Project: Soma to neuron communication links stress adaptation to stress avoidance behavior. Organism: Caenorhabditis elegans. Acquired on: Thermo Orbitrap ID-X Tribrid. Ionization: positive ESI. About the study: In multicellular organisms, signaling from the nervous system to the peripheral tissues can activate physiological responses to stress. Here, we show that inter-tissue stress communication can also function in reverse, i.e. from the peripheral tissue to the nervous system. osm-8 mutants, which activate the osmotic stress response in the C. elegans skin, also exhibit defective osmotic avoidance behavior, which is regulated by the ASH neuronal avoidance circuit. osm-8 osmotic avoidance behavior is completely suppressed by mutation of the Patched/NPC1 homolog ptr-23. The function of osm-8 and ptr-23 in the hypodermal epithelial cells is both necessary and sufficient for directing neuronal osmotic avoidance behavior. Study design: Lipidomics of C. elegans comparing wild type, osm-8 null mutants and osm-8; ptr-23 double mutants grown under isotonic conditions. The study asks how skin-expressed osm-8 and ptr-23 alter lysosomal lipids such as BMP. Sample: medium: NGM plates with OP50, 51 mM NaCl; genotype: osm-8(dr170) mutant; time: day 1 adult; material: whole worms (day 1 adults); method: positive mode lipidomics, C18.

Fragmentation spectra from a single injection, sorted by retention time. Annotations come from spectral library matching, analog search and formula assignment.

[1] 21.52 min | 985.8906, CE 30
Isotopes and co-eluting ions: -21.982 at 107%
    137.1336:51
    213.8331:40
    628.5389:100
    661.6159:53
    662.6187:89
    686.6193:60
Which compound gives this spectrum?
Ion formula C62H117N2O6+; adduct and structure open. Another ion of the same compound would help confirm this. Estimated probability 0.93.
Peak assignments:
- 686.6193 C45H82O4+•

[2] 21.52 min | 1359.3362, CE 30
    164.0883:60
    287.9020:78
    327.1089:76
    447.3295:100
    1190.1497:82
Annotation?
No annotation.

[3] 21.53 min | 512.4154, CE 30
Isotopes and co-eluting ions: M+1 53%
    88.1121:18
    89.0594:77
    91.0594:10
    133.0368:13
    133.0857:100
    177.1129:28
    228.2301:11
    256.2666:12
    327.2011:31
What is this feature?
C26H58NO8+; most likely C26H54O8 as [M+NH4]+. No structure assigned. Estimated probability 0.94.
Peak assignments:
- 327.2011 C14H31O8+ (C12H27N lost)
- 133.0857 C6H13O3+
- 89.0594 C4H9O2+
Possible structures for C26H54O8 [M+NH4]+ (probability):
- 30% Dodecylheptaglycol, CCCCCCCCCCCCOCCOCCOCCOCCOCCOCCOCCO
- 5% CCCCCCCCCCC(C)OCCOCCOCCOCCOCCOCCOCCO (in silico)
- 65% something else

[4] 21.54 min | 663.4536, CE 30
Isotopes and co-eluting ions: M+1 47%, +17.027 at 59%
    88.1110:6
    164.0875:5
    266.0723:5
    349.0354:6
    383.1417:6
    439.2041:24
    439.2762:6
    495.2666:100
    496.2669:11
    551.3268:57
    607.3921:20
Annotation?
Neutral formula C42H63O4P ([M+H]+); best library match Tris(2,4-di-tert-butylphenyl)phosphate, SMILES CC(C)(C)c1ccc(OP(=O)(Oc2ccc(C(C)(C)C)cc2C(C)(C)C)Oc2ccc(C(C)(C)C)cc2C(C)(C)C)c(C(C)(C)C)c1.
Peak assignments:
- 551.3268 C34H48O4P+ (C8H16 lost)

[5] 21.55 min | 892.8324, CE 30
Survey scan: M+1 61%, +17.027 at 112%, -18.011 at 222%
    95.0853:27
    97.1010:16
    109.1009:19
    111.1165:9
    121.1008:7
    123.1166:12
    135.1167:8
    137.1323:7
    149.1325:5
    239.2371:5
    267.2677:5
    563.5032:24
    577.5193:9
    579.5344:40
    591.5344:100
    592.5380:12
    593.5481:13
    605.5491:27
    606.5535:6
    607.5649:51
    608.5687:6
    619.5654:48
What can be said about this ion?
[M+NH4]+ of TG 53:1, C56H106O6 (rule-based lipid annotation).
Peak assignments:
- 619.5654 C40H75O4+
- 607.5649 C39H75O4+
- 605.5491 C39H73O4+
- 593.5481 C38H73O4+
- 591.5344 C38H71O4+
- 579.5344 C37H71O4+
- 577.5193 C37H69O4+
- 563.5032 C36H67O4+
- 267.2677 C18H35O+
- 239.2371 C16H31O+
- 149.1325 C11H17+
- 137.1323 C10H17+
- 135.1167 C10H15+
- 123.1166 C9H15+
- 121.1008 C9H13+
- 111.1165 C8H15+
- 109.1009 C8H13+
- 97.1010 C7H13+
- 95.0853 C7H11+

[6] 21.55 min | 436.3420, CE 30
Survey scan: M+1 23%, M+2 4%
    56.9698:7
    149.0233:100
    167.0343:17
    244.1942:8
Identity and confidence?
Ion formula C26H46NO4+; adduct and structure open. Estimated probability 0.92.
Peak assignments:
- 167.0343 C8H7O4+
- 149.0233 C8H5O3+
Possible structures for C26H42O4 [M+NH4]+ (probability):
- 18% Dinonyl phthalate, CCCCCCCCCOC(=O)c1ccccc1C(=O)OCCCCCCCCC
- 6% 2-octadecoxycarbonylbenzoic acid, CCCCCCCCCCCCCCCCCCOC(=O)c1ccccc1C(=O)O
- 4% Octyl decyl phthalate, CCCCCCCCCCOC(=O)c1ccccc1C(=O)OCCCCCCCC
- 3% 2-(16-methylheptadecan-7-yloxycarbonyl)benzoic acid, CCCCCCC(CCCCCCCCC(C)C)OC(=O)c1ccccc1C(=O)O
- 69% something else

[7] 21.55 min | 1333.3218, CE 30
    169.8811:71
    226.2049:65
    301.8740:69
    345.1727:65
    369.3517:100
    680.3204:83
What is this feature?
Unassigned.

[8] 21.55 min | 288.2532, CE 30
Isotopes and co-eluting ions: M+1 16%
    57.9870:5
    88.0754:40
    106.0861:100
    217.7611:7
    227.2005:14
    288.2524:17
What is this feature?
Lauryl diethanolamide, CCCCCCCCCCCC(=O)N(CCO)CCO or a close isomer (C16H33NO3, [M+H]+). Estimated probability 0.99.
Peak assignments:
- 288.2524 C16H34NO3+ precursor
- 227.2005 C14H27O2+ (C2H7NO lost)
- 106.0861 C4H12NO2+ (C12H22O lost)
- 88.0754 C4H10NO+
Possible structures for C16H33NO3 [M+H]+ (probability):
- 16% Lauryl diethanolamide, CCCCCCCCCCCC(=O)N(CCO)CCO
- 84% something else

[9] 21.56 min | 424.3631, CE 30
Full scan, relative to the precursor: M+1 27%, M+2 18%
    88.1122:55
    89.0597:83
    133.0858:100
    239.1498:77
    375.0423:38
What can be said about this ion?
Ion formula C22H50NO6+; adduct and structure open. Class: Organooxygen compounds. Estimated probability 0.95.

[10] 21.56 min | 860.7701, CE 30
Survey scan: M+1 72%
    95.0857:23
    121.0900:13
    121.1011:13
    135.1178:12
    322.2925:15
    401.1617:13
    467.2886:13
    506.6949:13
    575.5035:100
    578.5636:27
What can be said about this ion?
triacylglycerol; TG 51:3; C54H98O6; [M+NH4]+. Sum composition; the individual chains are not resolved.
Peak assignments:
- 575.5035 C37H67O4+
- 121.1011 C9H13+
- 95.0857 C7H11+

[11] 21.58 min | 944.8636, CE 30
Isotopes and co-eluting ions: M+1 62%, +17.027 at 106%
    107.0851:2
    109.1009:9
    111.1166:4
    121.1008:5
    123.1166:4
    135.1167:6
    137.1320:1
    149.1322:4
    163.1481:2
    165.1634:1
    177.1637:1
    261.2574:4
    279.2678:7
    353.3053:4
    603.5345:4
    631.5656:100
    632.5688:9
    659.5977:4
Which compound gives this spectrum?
triacylglycerol; TG 57:3; C60H110O6; [M+NH4]+. Only the total of carbons and double bonds is known.
Peak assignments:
- 631.5656 C41H75O4+
- 279.2678 C19H35O+
- 135.1167 C10H15+
- 123.1166 C9H15+
- 121.1008 C9H13+
- 109.1009 C8H13+

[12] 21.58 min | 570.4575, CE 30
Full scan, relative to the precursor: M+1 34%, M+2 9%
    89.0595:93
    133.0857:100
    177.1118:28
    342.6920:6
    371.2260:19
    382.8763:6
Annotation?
C29H64NO9+; most likely C29H60O9 as [M+NH4]+. No structure assigned. Estimated probability 0.95.
Peak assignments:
- 371.2260 C16H35O9+ (C13H29N lost)
- 177.1118 C8H17O4+
- 133.0857 C6H13O3+
- 89.0595 C4H9O2+
Possible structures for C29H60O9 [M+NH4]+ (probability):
- 26% CCCCCCCCCCCC(C)OCCOCCOCCOCCOCCOCCOCCOCCO
- 14% CCCCCCCCCCCCCOCCOCCOCCOCCOCCOCCOCCOCCO
- 4% CCCCCCCCCCC(CC)OCCOCCOCCOCCOCCOCCOCCOCCO (in silico)
- 3% CCCCCCC(CCCCCC)OCCOCCOCCOCCOCCOCCOCCOCCO (in silico)
- 53% something else

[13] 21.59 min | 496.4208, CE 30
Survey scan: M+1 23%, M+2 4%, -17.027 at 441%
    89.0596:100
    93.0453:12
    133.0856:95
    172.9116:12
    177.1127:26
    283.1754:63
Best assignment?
C26H58NO7+; most likely C26H54O7 as [M+NH4]+. No structure assigned. Estimated probability 0.91.
Peak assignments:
- 283.1754 C12H27O7+
Possible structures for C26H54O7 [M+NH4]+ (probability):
- 30% 3,6,9,12,15,18-Hexaoxadotriacontan-1-ol, CCCCCCCCCCCCCCOCCOCCOCCOCCOCCOCCO
- 7% CCCCCCCCCCCCC(C)OCCOCCOCCOCCOCCOCCO (in silico)
- 63% something else

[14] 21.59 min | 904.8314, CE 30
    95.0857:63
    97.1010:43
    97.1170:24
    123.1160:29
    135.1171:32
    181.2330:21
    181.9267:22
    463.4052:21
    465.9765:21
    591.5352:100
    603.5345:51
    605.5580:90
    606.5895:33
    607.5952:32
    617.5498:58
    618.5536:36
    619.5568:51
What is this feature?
C57H110NO6+; most likely C57H106O6 as [M+NH4]+. No structure assigned. Estimated probability 1.00.
Peak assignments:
- 617.5498 C40H73O4+
- 603.5345 C39H71O4+
- 591.5352 C38H71O4+
- 135.1171 C10H15+
- 123.1160 C9H15+
- 97.1010 C7H13+
- 95.0857 C7H11+

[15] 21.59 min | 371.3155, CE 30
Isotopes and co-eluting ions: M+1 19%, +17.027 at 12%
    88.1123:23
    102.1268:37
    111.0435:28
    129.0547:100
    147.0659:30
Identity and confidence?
Ion formula C22H43O4+; adduct and structure open. Estimated probability 0.97.
Peak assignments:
- 147.0659 C6H11O4+
- 129.0547 C6H9O3+
- 111.0435 C6H7O2+

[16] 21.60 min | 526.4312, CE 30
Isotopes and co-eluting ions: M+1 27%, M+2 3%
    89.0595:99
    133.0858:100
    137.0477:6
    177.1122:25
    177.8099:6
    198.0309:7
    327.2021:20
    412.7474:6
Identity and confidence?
C27H60NO8+; most likely C27H56O8 as [M+NH4]+. No structure assigned. Class: Organooxygen compounds. Estimated probability 0.97.
Possible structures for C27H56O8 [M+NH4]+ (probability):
- 19% CCCCCCCCCCCCCOCCOCCOCCOCCOCCOCCOCCO
- 10% CCCCCCCCCCCC(C)OCCOCCOCCOCCOCCOCCOCCO (in silico)
- 71% something else

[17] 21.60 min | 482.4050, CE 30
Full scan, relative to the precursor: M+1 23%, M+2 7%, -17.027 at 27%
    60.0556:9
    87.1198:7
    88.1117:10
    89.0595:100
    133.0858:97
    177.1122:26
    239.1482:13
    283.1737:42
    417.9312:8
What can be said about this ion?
C25H56NO7+; most likely C25H52O7 as [M+NH4]+. No structure assigned. Estimated probability 0.93.
Peak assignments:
- 283.1737 C12H27O7+ (C13H29N lost)
- 239.1482 C10H23O6+
Possible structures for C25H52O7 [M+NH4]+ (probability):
- 28% CCCCCCCCCCCCCOCCOCCOCCOCCOCCOCCO
- 6% CCCCCCCCCCCC(C)OCCOCCOCCOCCOCCOCCO (in silico)
- 66% something else

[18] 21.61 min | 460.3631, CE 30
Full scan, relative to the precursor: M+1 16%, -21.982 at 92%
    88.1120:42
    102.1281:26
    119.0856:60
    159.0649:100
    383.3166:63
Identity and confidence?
Ion formula C25H50NO6+; adduct and structure open. Estimated probability 0.96.
Peak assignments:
- 159.0649 C7H11O4+
- 119.0856 C9H11+

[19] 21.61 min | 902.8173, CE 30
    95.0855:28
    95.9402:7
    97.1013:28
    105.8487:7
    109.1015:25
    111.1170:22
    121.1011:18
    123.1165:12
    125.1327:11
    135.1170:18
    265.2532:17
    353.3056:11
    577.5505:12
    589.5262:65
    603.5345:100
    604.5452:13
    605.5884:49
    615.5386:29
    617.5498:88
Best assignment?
Ion formula C57H108NO6+; adduct and structure open. Class: Glycerolipids. Estimated probability 1.00.
Peak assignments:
- 617.5498 C40H73O4+
- 603.5345 C39H71O4+
- 135.1170 C10H15+
- 125.1327 C9H17+
- 123.1165 C9H15+
- 121.1011 C9H13+
- 111.1170 C8H15+
- 109.1015 C8H13+
- 97.1013 C7H13+
- 95.0855 C7H11+

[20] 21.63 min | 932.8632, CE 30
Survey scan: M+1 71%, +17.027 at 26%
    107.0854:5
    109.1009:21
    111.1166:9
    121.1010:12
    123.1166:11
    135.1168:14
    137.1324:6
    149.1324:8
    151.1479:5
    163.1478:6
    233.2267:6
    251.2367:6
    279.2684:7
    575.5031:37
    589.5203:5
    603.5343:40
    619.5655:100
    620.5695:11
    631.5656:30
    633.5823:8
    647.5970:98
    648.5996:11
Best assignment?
triacylglycerol; TG 56:2; C59H110O6; [M+NH4]+. Only the total of carbons and double bonds is known.
Peak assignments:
- 647.5970 C42H79O4+
- 633.5823 C41H77O4+
- 631.5656 C41H75O4+
- 619.5655 C40H75O4+
- 603.5343 C39H71O4+
- 575.5031 C37H67O4+
- 279.2684 C19H35O+
- 251.2367 C17H31O+
- 233.2267 C17H29+
- 163.1478 C12H19+
- 151.1479 C11H19+
- 149.1324 C11H17+
- 137.1324 C10H17+
- 135.1168 C10H15+
- 123.1166 C9H15+
- 121.1010 C9H13+
- 111.1166 C8H15+
- 109.1009 C8H13+
- 107.0854 C8H11+

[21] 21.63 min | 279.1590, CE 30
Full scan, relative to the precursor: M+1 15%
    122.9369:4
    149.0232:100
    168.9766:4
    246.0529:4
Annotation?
Ion formula C16H23O4+; adduct and structure open. Estimated probability 1.00.
Peak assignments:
- 149.0232 C8H5O3+ (C8H18O lost)
Possible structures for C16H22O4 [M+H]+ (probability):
- 26% Dibutyl phthalate, CCCCOC(=O)c1ccccc1C(=O)OCCCC
- 5% Diisobutyl phthalate, CC(C)COC(=O)c1ccccc1C(=O)OCC(C)C
- 4% Octyl hydrogen phthalate, CCCCCCCCOC(=O)c1ccccc1C(=O)O
- 65% something else

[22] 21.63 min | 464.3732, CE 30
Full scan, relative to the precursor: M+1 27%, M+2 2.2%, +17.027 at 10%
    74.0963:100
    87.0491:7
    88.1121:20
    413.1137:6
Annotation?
Ion formula C28H50NO4+; adduct and structure open. Estimated probability 0.93.
Peak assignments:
- 88.1121 C5H14N+
- 74.0963 C4H12N+

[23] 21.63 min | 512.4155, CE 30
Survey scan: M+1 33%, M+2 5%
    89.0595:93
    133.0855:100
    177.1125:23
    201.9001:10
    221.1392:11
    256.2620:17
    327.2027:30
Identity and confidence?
C26H58NO8+; most likely C26H54O8 as [M+NH4]+. No structure assigned. Class: Organooxygen compounds. Estimated probability 0.95.
Peak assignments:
- 177.1125 C8H17O4+
- 133.0855 C6H13O3+
- 89.0595 C4H9O2+
Possible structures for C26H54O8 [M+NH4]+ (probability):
- 30% Dodecylheptaglycol, CCCCCCCCCCCCOCCOCCOCCOCCOCCOCCOCCO
- 5% CCCCCCCCCCC(C)OCCOCCOCCOCCOCCOCCOCCO (in silico)
- 65% something else

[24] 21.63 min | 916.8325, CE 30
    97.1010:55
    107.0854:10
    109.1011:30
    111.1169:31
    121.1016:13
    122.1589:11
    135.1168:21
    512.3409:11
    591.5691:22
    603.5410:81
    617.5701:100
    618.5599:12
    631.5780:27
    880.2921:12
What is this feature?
Ion formula C58H110NO6+; adduct and structure open. Estimated probability 1.00.
Peak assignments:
- 617.5701 C37H77O6+
- 591.5691 C39H75O3+
- 135.1168 C10H15+
- 121.1016 C9H13+
- 111.1169 C8H15+
- 109.1011 C8H13+
- 107.0854 C8H11+
- 97.1010 C7H13+

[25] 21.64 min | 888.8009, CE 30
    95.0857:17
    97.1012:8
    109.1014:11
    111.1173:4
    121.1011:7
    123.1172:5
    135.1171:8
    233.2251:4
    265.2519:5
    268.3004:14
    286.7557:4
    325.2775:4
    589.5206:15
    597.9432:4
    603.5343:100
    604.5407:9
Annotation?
C56H106NO6+; most likely C56H102O6 as [M+NH4]+. No structure assigned. Estimated probability 0.96.
Peak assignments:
- 603.5343 C39H71O4+
- 265.2519 C18H33O+
- 233.2251 C17H29+
- 135.1171 C10H15+
- 123.1172 C9H15+
- 121.1011 C9H13+
- 109.1014 C8H13+
- 97.1012 C7H13+
- 95.0857 C7H11+
